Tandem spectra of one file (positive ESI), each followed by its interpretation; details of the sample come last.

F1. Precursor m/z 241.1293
95.0603 8 (C5H7N2+ (piece *Cc1cncn1C))
96.0681 26
97.0759 9 (C5H9N2+ (piece *Cc1cncn1C))
98.9752 7
109.0758 100 (C6H9N2+)
116.9858 4
124.0866 7 (C6H10N3+)
126.1023 31 (C6H12N3+)
135.0551 3 (C7H7N2O+)
150.1020 5 (C8H12N3+ (loss of C2H5NO3))
153.0654 18 (C7H9N2O2+ (piece *C(Cc1cncn1C)C(=O)O))
168.1126 6 (C8H14N3O+ (loss of C2H3NO2))
170.0919 38 (C7H12N3O2+ (piece *NC(Cc1cncn1C)C(=O)O))
179.1285 4 (C9H15N4+ (loss of CH2O3))
180.1126 5 (C9H14N3O+ (loss of CH3NO2))
197.1390 7 (C9H17N4O+ (loss of CO2))
224.1022 9 (C10H14N3O3+ (loss of NH3))
241.1286 68 (C10H17N4O3+ precursor)
Best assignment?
Neutral formula C10H16N4O3 ([M+H]+); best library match Anserine, SMILES Cn1cncc1CC(NC(=O)CCN)C(=O)O. Class: Peptidomimetics. It comes off at 7.1 min.

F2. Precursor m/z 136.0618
51.9035 3
53.0434 4
59.9872 3
94.0397 4 (C4H4N3+ (loss of CH2N2))
109.0797 4
119.0349 28 (C5H3N4+ (loss of NH3))
136.0614 100 (C5H6N5+ precursor)
What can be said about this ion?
The ion is C5H6N5+. Class: Imidazopyrimidines. It comes off at 7.1 min.

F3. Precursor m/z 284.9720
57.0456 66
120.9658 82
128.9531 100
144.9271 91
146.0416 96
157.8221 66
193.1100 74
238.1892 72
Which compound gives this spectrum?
Not annotated. It comes off at 7.1 min.

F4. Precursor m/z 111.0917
70.0649 6 (C4H8N+ (loss of C2H3N))
81.0446 18 (C4H5N2+ (loss of C2H6))
82.0524 100
83.0602 51 (C4H7N2+ (loss of C2H4))
111.0916 18 (C6H11N2+ precursor)
Best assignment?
The ion is C6H11N2+. It comes off at 7.1 min.

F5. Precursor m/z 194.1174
80.0665 6
107.0490 49 (C7H7O+ (loss of C4H9NO))
135.0438 100 (C8H7O2+ (loss of C3H9N))
135.8864 6
141.8749 5
194.1168 73 (C11H16NO2+ precursor)
What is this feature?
The ion is C11H16NO2+. It comes off at 7.1 min.

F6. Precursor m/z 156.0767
82.0525 6
83.0602 22 (C4H7N2+ (piece *Cc1cnc[nH]1))
93.0446 19 (C5H5N2+ (loss of CH5NO2))
95.0603 9 (C5H7N2+ (loss of CH3NO2))
110.0710 100 (C5H8N3+ histidine immonium)
113.1069 3
156.0763 8 (C6H10N3O2+ precursor)
Best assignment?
Putatively histidine (C6H9N3O2, [M+H]+): NC(Cc1cnc[nH]1)C(=O)O. Class: Carboxylic acids and derivatives. It comes off at 7.1 min.

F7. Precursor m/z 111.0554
70.0649 5
81.0446 18 (C4H5N2+ (loss of CH2O))
82.0524 100
83.0603 60 (C4H7N2+ (loss of CO))
111.0551 78 (C5H7N2O+ precursor)
Annotation?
Ion C5H7N2O+, likely [M+H]+ of C5H6N2O; structure open. Class: Azoles. It comes off at 7.1 min.
Structure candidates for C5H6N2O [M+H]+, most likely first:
  49% Imidazole-4-acetaldehyde, O=CCc1c[nH]cn1
  51% other

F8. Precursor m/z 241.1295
95.0602 9 (C5H7N2+ (piece *Cc1cncn1C))
96.0680 27
97.0759 9 (C5H9N2+ (piece *Cc1cncn1C))
98.9751 8
109.0758 100 (C6H9N2+)
116.9855 4
124.0866 6 (C6H10N3+)
126.1022 29 (C6H12N3+)
135.0551 4 (C7H7N2O+)
150.1021 5 (C8H12N3+ (loss of C2H5NO3))
153.0654 20 (C7H9N2O2+ (piece *C(Cc1cncn1C)C(=O)O))
168.1126 7 (C8H14N3O+ (loss of C2H3NO2))
170.0918 38 (C7H12N3O2+ (piece *NC(Cc1cncn1C)C(=O)O))
180.1125 7 (C9H14N3O+ (loss of CH3NO2))
197.1390 7 (C9H17N4O+ (loss of CO2))
212.1023 3 (C9H14N3O3+ (loss of CH3N))
224.1021 9 (C10H14N3O3+ (loss of NH3))
241.1285 68 (C10H17N4O3+ precursor)
Identity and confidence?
[M+H]+, C10H16N4O3, Cn1cncc1CC(NC(=O)CCN)C(=O)O, Anserine [level 2]. Compound class: Peptidomimetics. It comes off at 7.2 min.

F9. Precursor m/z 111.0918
70.0650 9 (C4H8N+ (loss of C2H3N))
81.0446 19 (C4H5N2+ (loss of C2H6))
82.0524 100
83.0603 60 (C4H7N2+ (loss of C2H4))
111.0915 24 (C6H11N2+ precursor)
Identity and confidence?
The ion is C6H11N2+. It comes off at 7.2 min.

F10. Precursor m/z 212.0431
58.0622 5
68.0430 6
68.0488 5
90.0548 100 (C3H8NO2+)
114.0660 96 (C4H8N3O+ (loss of H3PO4))
115.0502 7 (C4H7N2O2+ (piece *C(=N)N(C)CC(=O)O))
117.9669 7
122.9950 44
123.9791 56 (CH3NO4P+ (loss of C3H8N2O))
142.0856 7
154.8289 5
212.0423 43 (C4H11N3O5P+ precursor)
Which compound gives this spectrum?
[M+H]+, C4H10N3O5P, CN(CC(=O)O)C(=N)NP(=O)(O)O, Phosphocreatine [level 2]. (Organic acids and derivatives > Carboxylic acids and derivatives). It comes off at 7.2 min.

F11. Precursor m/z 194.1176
104.0670 7
107.0489 59 (C7H7O+ (loss of C4H9NO))
135.0437 100 (C8H7O2+ (loss of C3H9N))
194.1167 82 (C11H16NO2+ precursor)
What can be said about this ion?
The ion is C11H16NO2+. It comes off at 7.2 min.

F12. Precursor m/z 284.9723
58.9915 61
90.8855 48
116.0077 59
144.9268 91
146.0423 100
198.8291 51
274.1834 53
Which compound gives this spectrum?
Not annotated. It comes off at 7.2 min.

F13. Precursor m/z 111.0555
70.0649 7
81.0447 19 (C4H5N2+ (loss of CH2O))
82.0524 100
83.0603 57 (C4H7N2+ (loss of CO))
111.0551 79 (C5H7N2O+ precursor)
What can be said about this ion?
Ion C5H7N2O+, likely [M+H]+ of C5H6N2O; structure open. Class: Azoles. It comes off at 7.2 min.
Structure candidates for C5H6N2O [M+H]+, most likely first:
  49% Imidazole-4-acetaldehyde, O=CCc1c[nH]cn1
  51% other

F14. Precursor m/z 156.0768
82.0526 7
83.0602 23 (C4H7N2+ (piece *Cc1cnc[nH]1))
93.0446 17 (C5H5N2+ (loss of CH5NO2))
95.0602 7 (C5H7N2+ (loss of CH3NO2))
110.0711 100 (C5H8N3+ histidine immonium)
156.0761 9 (C6H10N3O2+ precursor)
Identity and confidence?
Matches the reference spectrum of histidine. Formula C6H9N3O2, ion [M+H]+, structure NC(Cc1cnc[nH]1)C(=O)O. Class: Organic acids and derivatives / Carboxylic acids and derivatives. It comes off at 7.2 min.

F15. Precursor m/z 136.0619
92.0240 5 (C4H2N3+ (loss of CH4N2))
94.0397 5 (C4H4N3+ (loss of CH2N2))
95.9441 3
108.0928 3
119.0348 20 (C5H3N4+ (loss of NH3))
119.1104 4
136.0614 100 (C5H6N5+ precursor)
Best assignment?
The ion is C5H6N5+. It comes off at 7.3 min.

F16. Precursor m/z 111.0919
70.0650 5 (C4H8N+ (loss of C2H3N))
81.0446 14 (C4H5N2+ (loss of C2H6))
82.0524 100
83.0602 60 (C4H7N2+ (loss of C2H4))
111.0915 29 (C6H11N2+ precursor)
Best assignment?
The ion is C6H11N2+. It comes off at 7.3 min.

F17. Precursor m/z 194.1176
73.9048 4
107.0490 49 (C7H7O+ (loss of C4H9NO))
124.0864 21
135.0436 100 (C8H7O2+ (loss of C3H9N))
157.2005 6
177.0855 5
194.1171 63 (C11H16NO2+ precursor)
Annotation?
The ion is C11H16NO2+. It comes off at 7.3 min.

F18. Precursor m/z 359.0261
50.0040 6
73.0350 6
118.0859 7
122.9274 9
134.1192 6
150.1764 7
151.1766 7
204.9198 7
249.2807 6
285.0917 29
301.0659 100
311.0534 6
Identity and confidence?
Not annotated. It comes off at 7.3 min.

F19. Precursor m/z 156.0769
82.0524 7
83.0602 23 (C4H7N2+ (piece *Cc1cnc[nH]1))
93.0446 18 (C5H5N2+ (loss of CH5NO2))
95.0602 9 (C5H7N2+ (loss of CH3NO2))
110.0710 100 (C5H8N3+ histidine immonium)
156.0762 9 (C6H10N3O2+ precursor)
Identity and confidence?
[M+H]+ of histidine (C6H9N3O2); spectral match. NC(Cc1cnc[nH]1)C(=O)O. Class: Organic acids and derivatives / Carboxylic acids and derivatives. It comes off at 7.3 min.

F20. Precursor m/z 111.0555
70.0649 7
81.0446 19 (C4H5N2+ (loss of CH2O))
82.0524 100
83.0603 65 (C4H7N2+ (loss of CO))
111.0551 83 (C5H7N2O+ precursor)
What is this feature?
Ion C5H7N2O+, likely [M+H]+ of C5H6N2O; structure open. Class: Azoles. It comes off at 7.3 min.
Structure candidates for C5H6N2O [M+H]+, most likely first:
  49% Imidazole-4-acetaldehyde, O=CCc1c[nH]cn1
  51% other

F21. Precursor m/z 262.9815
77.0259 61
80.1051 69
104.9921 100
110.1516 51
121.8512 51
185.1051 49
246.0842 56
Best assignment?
No confident match or formula. It comes off at 7.3 min.

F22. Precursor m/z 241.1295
95.0603 10 (C5H7N2+ (piece *Cc1cncn1C))
96.0681 25
97.0759 11 (C5H9N2+ (piece *Cc1cncn1C))
98.9752 4
109.0758 100 (C6H9N2+)
124.0866 8 (C6H10N3+)
126.1023 30 (C6H12N3+)
135.0550 3 (C7H7N2O+)
150.1021 5 (C8H12N3+ (loss of C2H5NO3))
153.0654 18 (C7H9N2O2+ (piece *C(Cc1cncn1C)C(=O)O))
168.1127 7 (C8H14N3O+ (loss of C2H3NO2))
170.0919 38 (C7H12N3O2+ (piece *NC(Cc1cncn1C)C(=O)O))
180.1125 6 (C9H14N3O+ (loss of CH3NO2))
197.1390 7 (C9H17N4O+ (loss of CO2))
212.1022 4 (C9H14N3O3+ (loss of CH3N))
224.1022 9 (C10H14N3O3+ (loss of NH3))
241.1286 71 (C10H17N4O3+ precursor)
What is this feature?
Putatively Anserine (C10H16N4O3, [M+H]+): c1ncn(C)c1CC(NC(=O)CCN)C(=O)O. Belongs to Peptidomimetics. It comes off at 7.3 min.

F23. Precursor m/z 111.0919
70.0649 6 (C4H8N+ (loss of C2H3N))
81.0446 21 (C4H5N2+ (loss of C2H6))
82.0524 100
83.0602 55 (C4H7N2+ (loss of C2H4))
111.0914 31 (C6H11N2+ precursor)
Which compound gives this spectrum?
The ion is C6H11N2+. It comes off at 7.4 min.

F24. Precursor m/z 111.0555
70.0649 7
81.0446 20 (C4H5N2+ (loss of CH2O))
82.0524 100
83.0603 58 (C4H7N2+ (loss of CO))
111.0551 87 (C5H7N2O+ precursor)
What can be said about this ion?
Ion C5H7N2O+, likely [M+H]+ of C5H6N2O; structure open. Class: Azoles. It comes off at 7.4 min.
Structure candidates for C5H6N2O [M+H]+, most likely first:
  49% Imidazole-4-acetaldehyde, O=CCc1c[nH]cn1
  51% other

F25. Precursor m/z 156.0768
82.0525 8
83.0603 26 (C4H7N2+ (piece *Cc1cnc[nH]1))
93.0446 17 (C5H5N2+ (loss of CH5NO2))
95.0602 11 (C5H7N2+ (loss of CH3NO2))
110.0711 100 (C5H8N3+ histidine immonium)
113.1073 3
156.0762 8 (C6H10N3O2+ precursor)
Identity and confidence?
Putatively histidine (C6H9N3O2, [M+H]+): NC(Cc1cnc[nH]1)C(=O)O. Belongs to Organic acids and derivatives > Carboxylic acids and derivatives. It comes off at 7.4 min.

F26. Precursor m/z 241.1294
95.0601 9 (C5H7N2+ (piece *Cc1cncn1C))
96.0681 27
97.0758 9 (C5H9N2+ (piece *Cc1cncn1C))
98.9752 54
109.0758 100 (C6H9N2+)
116.9856 26
124.0864 9 (C6H10N3+)
126.1023 28 (C6H12N3+)
134.9960 7
153.0653 22 (C7H9N2O2+ (piece *C(Cc1cncn1C)C(=O)O))
158.0119 7
168.1123 8 (C8H14N3O+ (loss of C2H3NO2))
170.0918 38 (C7H12N3O2+ (piece *NC(Cc1cncn1C)C(=O)O))
177.0065 6
180.1126 5 (C9H14N3O+ (loss of CH3NO2))
197.1390 8 (C9H17N4O+ (loss of CO2))
224.1019 8 (C10H14N3O3+ (loss of NH3))
241.1285 75 (C10H17N4O3+ precursor)
What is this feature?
Anserine, Cn1cncc1CC(NC(=O)CCN)C(=O)O; C10H16N4O3, [M+H]+. No standard was run. Class: Peptidomimetics. It comes off at 7.4 min.
Structure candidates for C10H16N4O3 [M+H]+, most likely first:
  92% Anserine, Cn1cncc1CC(NC(=O)CCN)C(=O)O
  8% other

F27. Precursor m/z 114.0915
59.9708 2
74.9324 2
79.0541 11 (C6H7+ (loss of H2O + NH3))
95.0490 3
96.0807 11 (C6H10N+ (loss of H2O))
97.0644 3 (C6H9O+ (loss of NH3))
114.0911 100 (C6H12NO+ precursor)
Which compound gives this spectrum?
The ion is C6H12NO+. It comes off at 7.5 min.

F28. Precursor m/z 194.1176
53.0472 5
55.8953 6
107.0489 58 (C7H7O+ (loss of C4H9NO))
135.0437 100 (C8H7O2+ (loss of C3H9N))
154.9715 6
194.1170 66 (C11H16NO2+ precursor)
Identity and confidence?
The ion is C11H16NO2+. It comes off at 7.5 min.

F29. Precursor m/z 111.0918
70.0649 7 (C4H8N+ (loss of C2H3N))
81.0446 17 (C4H5N2+ (loss of C2H6))
82.0524 100
83.0602 54 (C4H7N2+ (loss of C2H4))
111.0914 28 (C6H11N2+ precursor)
Best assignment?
The ion is C6H11N2+. It comes off at 7.5 min.

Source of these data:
MS platform: Thermo Fusion
Run details: material: metabolite standards; run type: standard; method: positive ion mode
Dataset: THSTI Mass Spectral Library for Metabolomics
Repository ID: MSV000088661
